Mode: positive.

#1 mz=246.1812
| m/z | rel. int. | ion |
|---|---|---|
| 72.0811 | 100 | C4H10N+ |
| 84.0809 | 41 | C5H10N+ |
| 246.1813 | 37 | C11H24N3O3+ (precursor) |
| 148.0608 | 31 |  |
| 86.0965 | 26 | C5H12N+ |
| 133.0611 | 14 | C4H9N2O3+ |
| 184.0974 | 12 |  |
| 130.0866 | 11 | C6H12NO2+ |
| 229.1548 | 11 | C11H21N2O3+ |
| 70.0655 | 10 | C4H8N+ |
| 130.0503 | 10 | C5H8NO3+ |
| 129.1026 | 7 | C6H13N2O+ |
| 84.0445 | 7 | C4H6NO+ |
| 81.0336 | 5 | C5H5O+ |
| 112.1123 | 5 | C7H14N+ |
| 55.0548 | 5 | C4H7+ |
| 102.0552 | 5 | C4H8NO2+ |
| 100.0758 | 5 | C5H10NO+ |
| 114.0664 | 5 | C4H8N3O+ |
| 172.0972 | 4 | C8H14NO3+ |
| 201.1237 | 4 | C9H17N2O3+ |
| 58.0657 | 4 | C3H8N+ |
Ion C11H24N3O3+, likely [M+H]+ of C11H23N3O3; structure open. Likely class: Carboxylic acids and derivatives. Elutes at 0.3 min.
Ranked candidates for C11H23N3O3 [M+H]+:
- N8-succinylspermidine, NCCCNCCCCNC(=O)CCC(=O)O (0.45)
- none of these (0.55)

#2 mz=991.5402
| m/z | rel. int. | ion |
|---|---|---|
| 126.0224 | 100 | C2H8NO3S+ |
| 496.2729 | 22 |  |
| 335.2375 | 13 |  |
| 478.2632 | 10 | C26H40NO5S+ |
| 159.1170 | 9 | C12H15+ |
| 353.2475 | 7 |  |
| 371.2575 | 6 |  |
| 497.2743 | 6 |  |
| 321.0988 | 6 |  |
| 640.1011 | 6 |  |
| 613.5178 | 6 |  |
| 594.2112 | 5 |  |
| 317.2275 | 5 |  |
| 544.8743 | 5 |  |
| 446.0741 | 5 |  |
| 349.1722 | 5 | C25H21N2+ |
| 330.8904 | 5 |  |
| 471.7062 | 5 |  |
| 213.1640 | 5 | C16H21+ |
| 600.4905 | 5 |  |
| 102.1389 | 5 |  |
| 544.5012 | 5 |  |
The ion is C52H83N2O12S2+. Likely class: Steroids and steroid derivatives. Another ion of the same compound would help confirm this. Elutes at 3.5 min.

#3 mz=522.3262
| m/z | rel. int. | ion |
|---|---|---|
| 126.0223 | 100 | C2H8NO3S+ |
| 159.1170 | 24 | C12H15+ |
| 161.1327 | 22 | C12H17+ |
| 379.2998 | 19 | C27H39O+ |
| 109.1014 | 18 | C8H13+ |
| 504.3147 | 17 |  |
| 81.0701 | 17 | C6H9+ |
| 95.0856 | 16 | C7H11+ |
| 145.1016 | 15 | C11H13+ |
| 147.1172 | 13 | C11H15+ |
| 199.1488 | 12 | C15H19+ |
| 175.1485 | 11 | C13H19+ |
| 105.0700 | 11 | C8H9+ |
| 107.0857 | 11 | C8H11+ |
| 97.1014 | 11 | C7H13+ |
| 173.1328 | 10 | C13H17+ |
| 133.1015 | 10 | C10H13+ |
| 121.1016 | 10 | C9H13+ |
| 213.1640 | 10 | C16H21+ |
| 119.0858 | 10 | C9H11+ |
| 253.1955 | 9 | C19H25+ |
| 255.2112 | 9 | C19H27+ |
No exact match. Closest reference: Taurocholic acid, CC(CCC(=O)NCCS(=O)(=O)O)C1CCC2C3C(O)CC4CC(O)CCC4(C)C3CC(O)C12C ([M+H-2H2O]+ 480.2778), shifted by +42.0470 (+C3H6). Ion formula C29H48NO5S+. The formula is firmer than the structure. Elutes at 3.8 min.

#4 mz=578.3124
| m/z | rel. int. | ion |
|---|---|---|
| 148.0042 | 100 | C2H7NNaO3S+ |
| 393.3160 | 27 |  |
| 411.3262 | 26 |  |
| 429.3372 | 13 | C28H45O3+ |
| 544.3080 | 11 |  |
| 447.3461 | 9 |  |
| 416.2921 | 7 |  |
| 281.2270 | 6 |  |
| 253.1961 | 6 |  |
| 159.1168 | 5 | C12H15+ |
| 542.2914 | 5 |  |
| 109.1014 | 5 | C8H13+ |
| 211.1489 | 5 |  |
| 251.1801 | 5 |  |
| 128.0184 | 5 | CH6NO6+ |
| 157.1016 | 5 | C12H13+ |
| 337.2505 | 4 | C22H34NaO+ |
| 81.0701 | 4 | C6H9+ |
| 126.0220 | 4 | C2H8NO3S+ |
| 95.0856 | 4 | C7H11+ |
| 97.0649 | 4 |  |
| 123.0807 | 4 |  |
Ion C29H49NNaO7S+, likely [M+Na]+ of C29H49NO7S; structure open. Likely class: Steroids and steroid derivatives. Elutes at 3.8 min.

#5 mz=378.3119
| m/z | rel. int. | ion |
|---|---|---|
| 378.3122 | 100 | C22H40N3O2+ (precursor) |
| 332.3064 | 41 | C21H38N3+ |
| 305.2954 | 31 | C20H37N2+ |
| 333.3098 | 16 |  |
| 95.0606 | 15 | C5H7N2+ |
| 334.3215 | 9 | C21H40N3+ |
| 90.9768 | 9 |  |
| 148.0184 | 8 |  |
| 106.9507 | 8 |  |
| 306.2988 | 7 |  |
| 268.8492 | 7 |  |
| 128.9542 | 6 |  |
| 157.1589 | 6 | C10H21O+ |
| 114.0917 | 5 | C6H12NO+ |
| 84.9808 | 5 |  |
| 54.0283 | 4 |  |
Ion C22H40N3O2+, likely [M+H]+ of C22H39N3O2; structure open. Likely class: Carboxylic acids and derivatives. Elutes at 4.4 min.
Ranked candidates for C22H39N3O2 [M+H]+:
- CCCCCCCCCCCCCCCC1NC(C(=O)O)Cc2[nH]cnc21 (in silico) (0.19)
- none of these (0.81)

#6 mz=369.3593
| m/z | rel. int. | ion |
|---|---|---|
| 369.3593 | 100 | C21H45N4O+ (precursor) |
| 310.3114 | 31 | C20H40NO+ |
| 114.1028 | 18 | C5H12N3+ |
| 352.3320 | 15 | C21H42N3O+ |
| 90.9767 | 12 |  |
| 309.3268 | 10 | C20H41N2+ |
| 72.0812 | 9 | C4H10N+ |
| 91.8899 | 8 |  |
| 80.9480 | 7 |  |
| 234.1568 | 6 |  |
| 256.3175 | 5 |  |
| 159.0764 | 5 |  |
| 95.0857 | 5 | C7H11+ |
| 212.2005 | 5 | C13H26NO+ |
| 233.9282 | 5 |  |
Ion C21H45N4O+, likely [M+H]+ of C21H44N4O; structure open. Elutes at 5.1 min.
Ranked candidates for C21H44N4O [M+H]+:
- N-[4-(diaminomethylideneamino)butyl]hexadecanamide, CCCCCCCCCCCCCCCC(=O)NCCCCN=C(N)N (0.30)
- 5-(diaminomethylideneamino)-N-pentadecylpentanamide, CCCCCCCCCCCCCCCNC(=O)CCCCN=C(N)N (0.06)
- N-[6-(diaminomethylideneamino)hexyl]tetradecanamide, CCCCCCCCCCCCCC(=O)NCCCCCCN=C(N)N (0.03)
- none of these (0.61)

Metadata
Organism or sample type: Mus musculus
MS platform: Q Exactive
Preparation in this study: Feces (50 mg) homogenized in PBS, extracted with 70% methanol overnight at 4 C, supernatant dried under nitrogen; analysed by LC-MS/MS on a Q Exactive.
Sample metadata: treatment: mono-colonized with Bacteroides cellulosilyticus; material: feces
Title: Mono-Colonized GF Reporter Mice
Keywords: Germ-free, Mouse
Repository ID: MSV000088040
